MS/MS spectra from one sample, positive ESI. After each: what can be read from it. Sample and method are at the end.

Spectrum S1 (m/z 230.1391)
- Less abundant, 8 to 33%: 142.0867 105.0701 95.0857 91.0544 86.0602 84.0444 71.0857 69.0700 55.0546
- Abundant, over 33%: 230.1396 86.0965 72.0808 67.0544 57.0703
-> Ion formula C11H20NO4+; adduct and structure open. tR 0.1 min.
Annotated peaks: 230.1396: precursor | 142.0867: C7H12NO2+ | 105.0701: C8H9+ | 95.0857: C7H11+ | 91.0544: C7H7+ | 86.0965: C5H12N+ | 86.0602: C4H8NO+ | 84.0444: C4H6NO+ | 72.0808: C4H10N+ | 71.0857: C5H11+ | 69.0700: C5H9+ | 67.0544: C5H7+ | 57.0703: C4H9+ | 55.0546: C4H7+

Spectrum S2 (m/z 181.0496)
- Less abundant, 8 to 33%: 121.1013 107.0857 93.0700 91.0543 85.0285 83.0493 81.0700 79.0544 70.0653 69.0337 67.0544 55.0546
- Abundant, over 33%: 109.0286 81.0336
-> The ion is best explained as C9H9O4+. tR 0.2 min.
Annotated peaks: 109.0286: C6H5O2+ | 93.0700: C7H9+ | 91.0543: C7H7+ | 85.0285: C4H5O2+ | 83.0493: C5H7O+ | 81.0700: C6H9+ | 81.0336: C5H5O+ | 79.0544: C6H7+ | 69.0337: C4H5O+ | 67.0544: C5H7+

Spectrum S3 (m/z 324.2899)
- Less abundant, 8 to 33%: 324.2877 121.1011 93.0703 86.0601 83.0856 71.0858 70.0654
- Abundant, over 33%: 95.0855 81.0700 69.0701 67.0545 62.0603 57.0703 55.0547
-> Lipid: NAE 18:2 (C20H37NO2, [M+H]+). tR 0.2 min.
Annotated peaks: 324.2877: precursor | 121.1011: C9H13+ | 95.0855: C7H11+ | 93.0703: C7H9+ | 86.0601: C4H8NO+ | 83.0856: C6H11+ | 81.0700: C6H9+ | 71.0858: C5H11+ | 70.0654: C4H8N+ | 69.0701: C5H9+ | 67.0545: C5H7+ | 62.0603: C2H8NO+ | 57.0703: C4H9+ | 55.0547: C4H7+

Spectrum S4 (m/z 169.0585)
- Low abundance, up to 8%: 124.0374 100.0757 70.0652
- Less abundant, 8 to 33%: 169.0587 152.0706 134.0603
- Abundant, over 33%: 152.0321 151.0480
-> [M+Na]+ of C5H10N2O3: Glutamine, NC(=O)CCC(N)C(=O)O. tR 0.3 min.
Annotated peaks: 169.0587: precursor | 152.0321: C5H7NNaO3+ | 151.0480: C5H8N2NaO2+ | 124.0374: C4H7NNaO2+
Possible structures for C5H10N2O3 [M+Na]+ (probability): Glutamine, NC(=O)CCC(N)C(=O)O (0.91) | none of these (0.09)

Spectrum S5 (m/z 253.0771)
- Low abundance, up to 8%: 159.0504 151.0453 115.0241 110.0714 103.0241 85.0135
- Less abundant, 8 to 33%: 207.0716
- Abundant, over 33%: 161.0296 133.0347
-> Unknown. tR 0.3 min.

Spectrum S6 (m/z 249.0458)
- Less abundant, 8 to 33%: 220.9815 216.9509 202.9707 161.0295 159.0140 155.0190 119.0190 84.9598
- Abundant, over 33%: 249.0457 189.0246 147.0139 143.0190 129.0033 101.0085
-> No annotation. tR 0.3 min.

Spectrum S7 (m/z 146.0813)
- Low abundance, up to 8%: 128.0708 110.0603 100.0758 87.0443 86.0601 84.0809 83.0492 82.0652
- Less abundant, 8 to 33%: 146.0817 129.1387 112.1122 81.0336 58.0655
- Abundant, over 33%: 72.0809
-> C6H12NO3+; most likely C6H11NO3 as [M+H]+. No structure assigned. Class: Carboxylic acids and derivatives. tR 0.5 min.
Annotated peaks: 146.0817: precursor | 128.0708: C6H10NO2+ | 110.0603: C6H8NO+ | 100.0758: C5H10NO+ | 87.0443: C4H7O2+ | 86.0601: C4H8NO+ | 84.0809: C5H10N+ | 83.0492: C5H7O+ | 82.0652: C5H8N+ | 81.0336: C5H5O+ | 72.0809: C4H10N+ | 58.0655: C3H8N+

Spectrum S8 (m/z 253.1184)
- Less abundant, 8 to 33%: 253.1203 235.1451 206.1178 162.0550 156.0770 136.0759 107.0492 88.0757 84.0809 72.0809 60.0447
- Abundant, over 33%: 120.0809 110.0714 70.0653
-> C12H17N2O4+; most likely C12H16N2O4 as [M+H]+. No structure assigned. tR 1.0 min.
Annotated peaks: 253.1203: precursor | 162.0550: C9H8NO2+ | 136.0759: C8H10NO+ | 120.0809: C8H10N+ | 107.0492: C7H7O+ | 88.0757: C4H10NO+ | 84.0809: C5H10N+ | 72.0809: C4H10N+ | 70.0653: C4H8N+ | 60.0447: C2H6NO+

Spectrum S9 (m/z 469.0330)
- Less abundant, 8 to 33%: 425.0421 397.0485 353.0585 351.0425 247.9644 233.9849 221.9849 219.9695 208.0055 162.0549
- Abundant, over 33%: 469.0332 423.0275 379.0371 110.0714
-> Best formula C14H9FN8O8S as [M+H]+; not identified further. tR 1.2 min.
Annotated peaks: 469.0332: precursor | 425.0421: C13H10FN8O6S+ | 423.0275: C13H8FN8O6S+ | 397.0485: C12H10FN8O5S+ | 379.0371: C12H8FN8O4S+ | 351.0425: C11H8FN8O3S+

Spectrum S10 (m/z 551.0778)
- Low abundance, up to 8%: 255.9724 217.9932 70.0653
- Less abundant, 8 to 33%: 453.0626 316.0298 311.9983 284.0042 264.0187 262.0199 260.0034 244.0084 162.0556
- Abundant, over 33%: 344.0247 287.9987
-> Unknown. tR 1.6 min.

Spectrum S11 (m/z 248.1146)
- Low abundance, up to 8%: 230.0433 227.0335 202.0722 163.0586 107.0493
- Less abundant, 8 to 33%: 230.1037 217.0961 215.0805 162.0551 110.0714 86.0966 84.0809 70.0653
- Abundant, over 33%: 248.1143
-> Best ion formula, uncertain: C11H14N5O2+. tR 1.6 min.
Annotated peaks: 248.1143: precursor | 230.1037: C11H12N5O+ | 217.0961: C10H11N5O+• | 215.0805: C10H9N5O+• | 202.0722: C9H8N5O+ | 162.0551: C9H8NO2+ | 110.0714: C5H8N3+ | 107.0493: C7H7O+ | 84.0809: C5H10N+ | 70.0653: C4H8N+

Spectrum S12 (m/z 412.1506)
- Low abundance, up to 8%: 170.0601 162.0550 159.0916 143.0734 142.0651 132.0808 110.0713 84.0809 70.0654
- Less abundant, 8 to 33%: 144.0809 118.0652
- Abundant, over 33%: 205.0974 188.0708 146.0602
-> C21H22N3O6+; most likely C21H21N3O6 as [M+H]+. No structure assigned. Class: Carboxylic acids and derivatives. tR 1.7 min.
Annotated peaks: 205.0974: C11H13N2O2+ | 188.0708: C11H10NO2+ | 170.0601: C11H8NO+ | 159.0916: C10H11N2+ | 146.0602: C9H8NO+ | 144.0809: C10H10N+ | 132.0808: C9H10N+ | 118.0652: C8H8N+ | 110.0713: C5H8N3+
Possible structures for C21H21N3O6 [M+H]+ (probability): O=C(NC(Cc1ccc(O)cc1)C(=O)O)NC(Cc1c[nH]c2ccccc12)C(=O)O (in silico) (0.14) | CC1(C(=O)O)CC(=CC=NC(Cc2c[nH]c3ccccc23)C(=O)O)C=C(C(=O)O)N1 (0.03) | none of these (0.83)

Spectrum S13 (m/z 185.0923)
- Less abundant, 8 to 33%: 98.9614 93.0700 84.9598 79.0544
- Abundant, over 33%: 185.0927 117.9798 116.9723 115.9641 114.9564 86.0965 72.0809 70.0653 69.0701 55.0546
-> Ion formula C8H13N2O3+; adduct and structure open. tR 1.7 min.
Annotated peaks: 185.0927: precursor | 93.0700: C7H9+ | 86.0965: C5H12N+ | 79.0544: C6H7+ | 72.0809: C4H10N+ | 70.0653: C4H8N+ | 69.0701: C5H9+ | 55.0546: C4H7+

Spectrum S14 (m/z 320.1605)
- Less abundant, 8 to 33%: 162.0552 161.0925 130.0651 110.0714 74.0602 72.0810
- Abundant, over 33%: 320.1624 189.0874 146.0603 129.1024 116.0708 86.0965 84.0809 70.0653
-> Best ion formula, uncertain: C16H22N3O4+. This ion alone may not settle the call. tR 1.9 min.
Annotated peaks: 320.1624: precursor | 189.0874: C7H13N2O4+ | 162.0552: C9H8NO2+ | 161.0925: C6H13N2O3+ | 146.0603: C9H8NO+ | 130.0651: C9H8N+ | 129.1024: C6H13N2O+ | 116.0708: C5H10NO2+ | 110.0714: C5H8N3+ | 86.0965: C5H12N+ | 84.0809: C5H10N+ | 74.0602: C3H8NO+ | 72.0810: C4H10N+ | 70.0653: C4H8N+

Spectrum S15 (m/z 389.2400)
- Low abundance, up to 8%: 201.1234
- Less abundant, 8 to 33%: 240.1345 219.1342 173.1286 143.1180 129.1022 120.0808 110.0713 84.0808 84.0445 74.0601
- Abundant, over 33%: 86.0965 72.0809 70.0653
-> C17H33N4O6+; most likely C17H32N4O6 as [M+H]+. No structure assigned. tR 2.3 min.
Annotated peaks: 240.1345: C11H18N3O3+ | 219.1342: C9H19N2O4+ | 201.1234: C9H17N2O3+ | 173.1286: C8H17N2O2+ | 143.1180: C7H15N2O+ | 129.1022: C6H13N2O+ | 120.0808: C8H10N+ | 110.0713: C5H8N3+ | 86.0965: C5H12N+ | 84.0808: C5H10N+ | 84.0445: C4H6NO+ | 74.0601: C3H8NO+ | 72.0809: C4H10N+ | 70.0653: C4H8N+

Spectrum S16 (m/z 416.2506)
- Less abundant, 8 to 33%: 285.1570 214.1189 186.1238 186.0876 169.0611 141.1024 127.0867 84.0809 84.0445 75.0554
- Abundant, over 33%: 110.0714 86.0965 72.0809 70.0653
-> C18H34N5O6+; most likely C18H33N5O6 as [M+H]+. No structure assigned. tR 2.3 min.
Annotated peaks: 214.1189: C9H16N3O3+ | 186.1238: C8H16N3O2+ | 186.0876: C7H12N3O3+ | 169.0611: C7H9N2O3+ | 141.1024: C7H13N2O+ | 127.0867: C6H11N2O+ | 110.0714: C5H8N3+ | 86.0965: C5H12N+ | 84.0809: C5H10N+ | 84.0445: C4H6NO+ | 75.0554: C2H7N2O+ | 72.0809: C4H10N+ | 70.0653: C4H8N+

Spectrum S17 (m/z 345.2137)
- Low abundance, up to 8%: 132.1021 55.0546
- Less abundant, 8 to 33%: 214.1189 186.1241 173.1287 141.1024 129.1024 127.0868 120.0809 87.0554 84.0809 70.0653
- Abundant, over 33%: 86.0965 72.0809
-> C15H29N4O5+; most likely C15H28N4O5 as [M+H]+. No structure assigned. tR 2.3 min.
Annotated peaks: 214.1189: C9H16N3O3+ | 186.1241: C8H16N3O2+ | 173.1287: C8H17N2O2+ | 141.1024: C7H13N2O+ | 132.1021: C6H14NO2+ | 129.1024: C6H13N2O+ | 127.0868: C6H11N2O+ | 120.0809: C8H10N+ | 87.0554: C3H7N2O+ | 86.0965: C5H12N+ | 84.0809: C5H10N+ | 72.0809: C4H10N+ | 70.0653: C4H8N+ | 55.0546: C4H7+
Possible structures for C15H28N4O5 [M+H]+ (probability): Val-Asn-Ile, CCC(C)C(NC(=O)C(CC(N)=O)NC(=O)C(N)C(C)C)C(=O)O (0.17) | Val-Asn-Leu, CC(C)CC(NC(=O)C(CC(N)=O)NC(=O)C(N)C(C)C)C(=O)O (0.14) | none of these (0.69)

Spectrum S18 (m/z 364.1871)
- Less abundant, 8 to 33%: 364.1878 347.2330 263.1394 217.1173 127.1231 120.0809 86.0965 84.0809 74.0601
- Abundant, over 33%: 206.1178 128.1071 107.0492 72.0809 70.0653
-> C18H26N3O5+; most likely C18H25N3O5 as [M+H]+. No structure assigned. tR 2.3 min.
Annotated peaks: 364.1878: precursor | 263.1394: C14H19N2O3+ | 206.1178: C12H16NO2+ | 128.1071: C7H14NO+ | 127.1231: C7H15N2+ | 120.0809: C8H10N+ | 107.0492: C7H7O+ | 86.0965: C5H12N+ | 84.0809: C5H10N+ | 74.0601: C3H8NO+ | 72.0809: C4H10N+ | 70.0653: C4H8N+
Possible structures for C18H25N3O5 [M+H]+ (probability): Thr-Pro-Phe, CC(O)C(N)C(=O)N1CCCC1C(=O)NC(Cc1ccccc1)C(=O)O (0.15) | Thr-Phe-Pro, CC(O)C(N)C(=O)NC(Cc1ccccc1)C(=O)N1CCCC1C(=O)O (0.06) | Pro-Thr-Phe, CC(O)C(NC(=O)C1CCCN1)C(=O)NC(Cc1ccccc1)C(=O)O (0.05) | none of these (0.74)

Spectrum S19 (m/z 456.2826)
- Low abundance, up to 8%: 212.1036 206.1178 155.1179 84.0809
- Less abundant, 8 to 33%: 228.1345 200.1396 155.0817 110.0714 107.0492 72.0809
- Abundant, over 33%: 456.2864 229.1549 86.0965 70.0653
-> C21H38N5O6+; most likely C21H37N5O6 as [M+H]+. No structure assigned. Class: Polypeptides. tR 2.4 min.
Annotated peaks: 456.2864: precursor | 229.1549: C11H21N2O3+ | 228.1345: C10H18N3O3+ | 212.1036: C9H14N3O3+ | 206.1178: C12H16NO2+ | 200.1396: C9H18N3O2+ | 155.1179: C8H15N2O+ | 155.0817: C7H11N2O2+ | 110.0714: C5H8N3+ | 107.0492: C7H7O+ | 86.0965: C5H12N+ | 84.0809: C5H10N+ | 72.0809: C4H10N+ | 70.0653: C4H8N+

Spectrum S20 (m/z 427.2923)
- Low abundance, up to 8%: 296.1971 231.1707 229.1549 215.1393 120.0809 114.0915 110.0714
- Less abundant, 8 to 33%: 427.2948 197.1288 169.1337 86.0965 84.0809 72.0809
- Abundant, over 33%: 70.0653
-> C21H39N4O5+; most likely C21H38N4O5 as [M+H]+. No structure assigned. tR 2.4 min.
Annotated peaks: 427.2948: precursor | 296.1971: C15H26N3O3+ | 231.1707: C11H23N2O3+ | 229.1549: C11H21N2O3+ | 215.1393: C10H19N2O3+ | 197.1288: C10H17N2O2+ | 169.1337: C9H17N2O+ | 120.0809: C8H10N+ | 114.0915: C6H12NO+ | 110.0714: C5H8N3+ | 86.0965: C5H12N+ | 84.0809: C5H10N+ | 72.0809: C4H10N+ | 70.0653: C4H8N+

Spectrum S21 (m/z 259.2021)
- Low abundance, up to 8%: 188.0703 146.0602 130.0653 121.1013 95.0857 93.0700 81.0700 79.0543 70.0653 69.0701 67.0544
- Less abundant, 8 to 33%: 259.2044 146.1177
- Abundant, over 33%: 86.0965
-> C13H27N2O3+; most likely C13H26N2O3 as [M+H]+. No structure assigned. tR 2.4 min.
Annotated peaks: 259.2044: precursor | 146.1177: C7H16NO2+ | 130.0653: C9H8N+ | 121.1013: C9H13+ | 95.0857: C7H11+ | 93.0700: C7H9+ | 86.0965: C5H12N+ | 81.0700: C6H9+ | 69.0701: C5H9+ | 67.0544: C5H7+

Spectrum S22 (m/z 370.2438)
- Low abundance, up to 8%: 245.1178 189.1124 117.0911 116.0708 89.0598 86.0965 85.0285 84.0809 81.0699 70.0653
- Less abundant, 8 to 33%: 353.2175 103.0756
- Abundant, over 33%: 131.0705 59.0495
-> Ion formula C16H36NO8+; adduct and structure open. tR 2.5 min.
Annotated peaks: 353.2175: C16H33O8+ | 189.1124: C9H17O4+ | 131.0705: C6H11O3+ | 117.0911: C6H13O2+ | 103.0756: C5H11O2+ | 89.0598: C4H9O2+ | 85.0285: C4H5O2+ | 59.0495: C3H7O+

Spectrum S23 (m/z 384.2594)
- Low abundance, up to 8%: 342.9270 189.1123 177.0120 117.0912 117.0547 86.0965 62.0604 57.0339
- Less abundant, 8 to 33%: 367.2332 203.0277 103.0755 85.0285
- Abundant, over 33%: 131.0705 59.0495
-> C17H38NO8+; most likely C17H34O8 as [M+NH4]+. No structure assigned. tR 2.5 min.
Annotated peaks: 367.2332: C17H35O8+ | 131.0705: C6H11O3+ | 117.0912: C6H13O2+ | 117.0547: C5H9O3+ | 103.0755: C5H11O2+ | 85.0285: C4H5O2+ | 59.0495: C3H7O+

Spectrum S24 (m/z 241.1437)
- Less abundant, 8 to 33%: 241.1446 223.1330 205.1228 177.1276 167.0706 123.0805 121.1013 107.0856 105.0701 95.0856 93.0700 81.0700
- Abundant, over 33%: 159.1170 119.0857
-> C13H21O4+; most likely C13H20O4 as [M+H]+. No structure assigned. tR 2.5 min.
Annotated peaks: 241.1446: precursor | 223.1330: C13H19O3+ | 205.1228: C13H17O2+ | 177.1276: C12H17O+ | 167.0706: C9H11O3+ | 159.1170: C12H15+ | 123.0805: C8H11O+ | 121.1013: C9H13+ | 119.0857: C9H11+ | 107.0856: C8H11+ | 105.0701: C8H9+ | 95.0856: C7H11+ | 93.0700: C7H9+ | 81.0700: C6H9+

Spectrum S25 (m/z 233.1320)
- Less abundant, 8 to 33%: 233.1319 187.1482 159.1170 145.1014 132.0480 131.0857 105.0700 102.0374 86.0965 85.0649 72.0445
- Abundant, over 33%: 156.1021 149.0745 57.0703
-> C10H21N2O2S+; most likely C10H20N2O2S as [M+H]+. No structure assigned. tR 2.6 min.
Annotated peaks: 233.1319: precursor | 156.1021: C8H14NO2+ | 149.0745: C5H13N2OS+ | 132.0480: C5H10NOS+ | 131.0857: C10H11+ | 105.0700: C8H9+ | 102.0374: C4H8NS+ | 86.0965: C5H12N+ | 85.0649: C5H9O+ | 72.0445: C3H6NO+ | 57.0703: C4H9+
Possible structures for C10H20N2O2S [M+H]+ (probability): CCC(C)C(=O)NCCC(=O)NCCS (in silico) (0.15) | none of these (0.85)

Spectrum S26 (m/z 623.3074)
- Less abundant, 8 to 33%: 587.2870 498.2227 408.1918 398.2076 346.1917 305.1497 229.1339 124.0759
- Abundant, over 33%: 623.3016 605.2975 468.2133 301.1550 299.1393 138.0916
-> C33H43N4O8+; most likely C33H42N4O8 as [M+H]+. No structure assigned. tR 2.6 min.
Annotated peaks: 623.3016: precursor | 605.2975: C33H41N4O7+ | 587.2870: C33H39N4O6+ | 498.2227: C26H32N3O7+ | 468.2133: C25H30N3O6+ | 408.1918: C23H26N3O4+ | 398.2076: C22H28N3O4+ | 346.1917: C22H24N3O+ | 305.1497: C16H21N2O4+ | 301.1550: C17H21N2O3+ | 299.1393: C17H19N2O3+ | 229.1339: C14H17N2O+ | 138.0916: C8H12NO+ | 124.0759: C7H10NO+

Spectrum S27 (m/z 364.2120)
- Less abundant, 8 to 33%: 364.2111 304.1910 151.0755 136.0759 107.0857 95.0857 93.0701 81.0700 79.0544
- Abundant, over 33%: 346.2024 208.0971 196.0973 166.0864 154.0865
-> C20H30NO5+; most likely C20H29NO5 as [M+H]+. No structure assigned. tR 2.7 min.
Annotated peaks: 364.2111: precursor | 346.2024: C20H28NO4+ | 304.1910: C18H26NO3+ | 208.0971: C11H14NO3+ | 196.0973: C10H14NO3+ | 166.0864: C9H12NO2+ | 154.0865: C8H12NO2+ | 151.0755: C9H11O2+ | 136.0759: C8H10NO+ | 107.0857: C8H11+ | 95.0857: C7H11+ | 93.0701: C7H9+ | 81.0700: C6H9+ | 79.0544: C6H7+

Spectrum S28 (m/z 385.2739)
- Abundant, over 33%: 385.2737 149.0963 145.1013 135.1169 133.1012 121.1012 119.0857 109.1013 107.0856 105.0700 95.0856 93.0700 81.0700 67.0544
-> Ion formula C25H37O3+; adduct and structure open. tR 2.8 min.
Annotated peaks: 385.2737: precursor | 149.0963: C10H13O+ | 145.1013: C11H13+ | 135.1169: C10H15+ | 133.1012: C10H13+ | 121.1012: C9H13+ | 119.0857: C9H11+ | 109.1013: C8H13+ | 107.0856: C8H11+ | 105.0700: C8H9+ | 95.0856: C7H11+ | 93.0700: C7H9+ | 81.0700: C6H9+ | 67.0544: C5H7+

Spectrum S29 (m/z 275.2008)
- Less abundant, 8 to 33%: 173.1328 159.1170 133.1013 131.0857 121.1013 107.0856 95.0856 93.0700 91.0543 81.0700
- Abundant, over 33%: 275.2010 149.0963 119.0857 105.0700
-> Ion formula C18H27O2+; adduct and structure open. tR 2.8 min.
Annotated peaks: 275.2010: precursor | 173.1328: C13H17+ | 159.1170: C12H15+ | 149.0963: C10H13O+ | 133.1013: C10H13+ | 131.0857: C10H11+ | 121.1013: C9H13+ | 119.0857: C9H11+ | 107.0856: C8H11+ | 105.0700: C8H9+ | 95.0856: C7H11+ | 93.0700: C7H9+ | 91.0543: C7H7+ | 81.0700: C6H9+

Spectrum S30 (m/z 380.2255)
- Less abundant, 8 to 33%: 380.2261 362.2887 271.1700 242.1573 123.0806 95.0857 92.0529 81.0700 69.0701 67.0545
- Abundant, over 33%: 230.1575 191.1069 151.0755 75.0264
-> C21H34NO3S+; most likely C21H33NO3S as [M+H]+. No structure assigned. tR 2.8 min.
Annotated peaks: 380.2261: precursor | 271.1700: C18H23O2+ | 242.1573: C13H24NOS+ | 230.1575: C12H24NOS+ | 191.1069: C12H15O2+ | 151.0755: C9H11O2+ | 123.0806: C8H11O+ | 95.0857: C7H11+ | 92.0529: C3H10NS+ | 81.0700: C6H9+ | 75.0264: C3H7S+ | 69.0701: C5H9+ | 67.0545: C5H7+
Possible structures for C21H33NO3S [M+H]+ (probability): CSCCNC(=O)C(C)CCCC1(C)CCc2cc(O)c(C)c(C)c2O1 (in silico) (0.21) | none of these (0.79)

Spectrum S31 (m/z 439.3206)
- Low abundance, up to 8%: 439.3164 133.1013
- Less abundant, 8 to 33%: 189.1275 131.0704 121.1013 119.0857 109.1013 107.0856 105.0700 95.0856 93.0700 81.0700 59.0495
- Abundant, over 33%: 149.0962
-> Ion formula C29H43O3+; adduct and structure open. tR 2.9 min.
Annotated peaks: 439.3164: precursor | 189.1275: C13H17O+ | 149.0962: C10H13O+ | 133.1013: C10H13+ | 131.0704: C6H11O3+ | 121.1013: C9H13+ | 119.0857: C9H11+ | 109.1013: C8H13+ | 107.0856: C8H11+ | 105.0700: C8H9+ | 95.0856: C7H11+ | 93.0700: C7H9+ | 81.0700: C6H9+ | 59.0495: C3H7O+

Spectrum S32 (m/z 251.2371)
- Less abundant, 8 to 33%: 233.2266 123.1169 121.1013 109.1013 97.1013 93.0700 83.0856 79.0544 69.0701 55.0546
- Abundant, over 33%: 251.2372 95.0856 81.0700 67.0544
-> Ion formula C17H31O+; adduct and structure open. tR 2.9 min.
Annotated peaks: 251.2372: precursor | 233.2266: C17H29+ | 123.1169: C9H15+ | 121.1013: C9H13+ | 109.1013: C8H13+ | 97.1013: C7H13+ | 95.0856: C7H11+ | 93.0700: C7H9+ | 83.0856: C6H11+ | 81.0700: C6H9+ | 79.0544: C6H7+ | 69.0701: C5H9+ | 67.0544: C5H7+ | 55.0546: C4H7+

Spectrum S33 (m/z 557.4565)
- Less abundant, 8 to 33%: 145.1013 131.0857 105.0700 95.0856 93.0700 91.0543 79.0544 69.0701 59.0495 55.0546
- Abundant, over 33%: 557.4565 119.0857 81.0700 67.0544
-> Ion formula C36H61O4+; adduct and structure open. tR 3.0 min.
Annotated peaks: 557.4565: precursor | 145.1013: C11H13+ | 131.0857: C10H11+ | 119.0857: C9H11+ | 105.0700: C8H9+ | 95.0856: C7H11+ | 93.0700: C7H9+ | 91.0543: C7H7+ | 81.0700: C6H9+ | 79.0544: C6H7+ | 69.0701: C5H9+ | 67.0544: C5H7+ | 59.0495: C3H7O+ | 55.0546: C4H7+

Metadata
Organism: Mus musculus
MS platform: Q Exactive
Sample metadata: method: reverse phase C8, positive ESI, Q Exactive Plus, ddMS2; treatment: uninfected control; material: colon contents; time: 12 days post infection
Study: Mice GIMap Large-Intestine Positive
